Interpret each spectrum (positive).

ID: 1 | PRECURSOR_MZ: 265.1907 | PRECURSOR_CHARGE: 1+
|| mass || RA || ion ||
|| 53.998 || 3 || C2NO+ ||
|| 55.055 || 23 || C4H7+ ||
|| 101.060 || 40 || C5H9O2+ ||
|| 109.077 || 20 || C6H9N2+ ||
|| 165.139 || 40 || C10H17N2+ ||
|| 206.117 || 4 || C12H16NO2+ ||
|| 209.129 || 8 || C11H17N2O2+ ||
|| 265.191 || 100 || precursor ||
Result: Best ion formula, uncertain: C15H25N2O2+. Eluted at 3.1 min.

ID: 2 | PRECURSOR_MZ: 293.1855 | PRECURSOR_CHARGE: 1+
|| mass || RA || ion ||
|| 84.990 || 3 ||  ||
|| 108.081 || 39 || C7H10N+ ||
|| 126.091 || 5 || C7H12NO+ ||
|| 150.091 || 18 || C9H12NO+ ||
|| 168.102 || 100 || C9H14NO2+ ||
|| 184.099 || 3 ||  ||
|| 247.075 || 7 ||  ||
|| 264.097 || 3 ||  ||
|| 275.174 || 5 || C16H23N2O2+ ||
Result: The ion is C16H25N2O3+. Eluted at 3.1 min.

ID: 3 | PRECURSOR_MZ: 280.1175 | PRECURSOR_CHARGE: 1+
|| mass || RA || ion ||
|| 55.055 || 6 || C4H7+ ||
|| 107.049 || 48 || C7H7O+ ||
|| 133.065 || 17 || C9H9O+ ||
|| 161.060 || 7 || C10H9O2+ ||
|| 180.065 || 9 || C9H10NO3+ ||
|| 187.076 || 17 || C12H11O2+ ||
|| 224.128 || 12 || C12H18NO3+ ||
|| 252.123 || 20 || C13H18NO4+ ||
|| 263.106 || 16 ||  ||
|| 280.118 || 100 || precursor ||
Result: The ion is C14H18NO5+. Eluted at 3.3 min.

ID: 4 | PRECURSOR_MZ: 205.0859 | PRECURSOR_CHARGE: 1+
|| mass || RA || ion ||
|| 92.043 || 6 ||  ||
|| 113.047 || 6 ||  ||
|| 116.053 || 8 ||  ||
|| 121.863 || 6 ||  ||
|| 145.065 || 100 || C10H9O+ ||
|| 159.081 || 13 || C11H11O+ ||
|| 187.075 || 39 || C12H11O2+ ||
|| 205.086 || 34 || precursor ||
Result: The ion is C12H13O3+. Eluted at 3.3 min.

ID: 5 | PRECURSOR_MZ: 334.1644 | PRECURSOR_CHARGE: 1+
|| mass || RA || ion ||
|| 84.081 || 3 ||  ||
|| 107.049 || 27 || C7H7O+ ||
|| 133.065 || 52 || C9H9O+ ||
|| 145.065 || 10 || C10H9O+ ||
|| 161.060 || 3 ||  ||
|| 187.076 || 29 || C12H11O2+ ||
|| 205.086 || 16 || C12H13O3+ ||
|| 263.107 || 20 || C18H15O2+ ||
|| 281.117 || 100 || C18H17O3+ ||
|| 281.147 || 5 ||  ||
Result: C18H24NO5+; most likely C18H20O5 as [M+NH4]+. No structure assigned. Eluted at 3.3 min.

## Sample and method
Organism or sample type: Rattus norvegicus
MS platform: Q Exactive
Preparation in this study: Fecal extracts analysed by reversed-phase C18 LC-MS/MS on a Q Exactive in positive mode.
Material: feces
Treatment: prebiotic diet
Project: ONR Primary - Rat - fecal
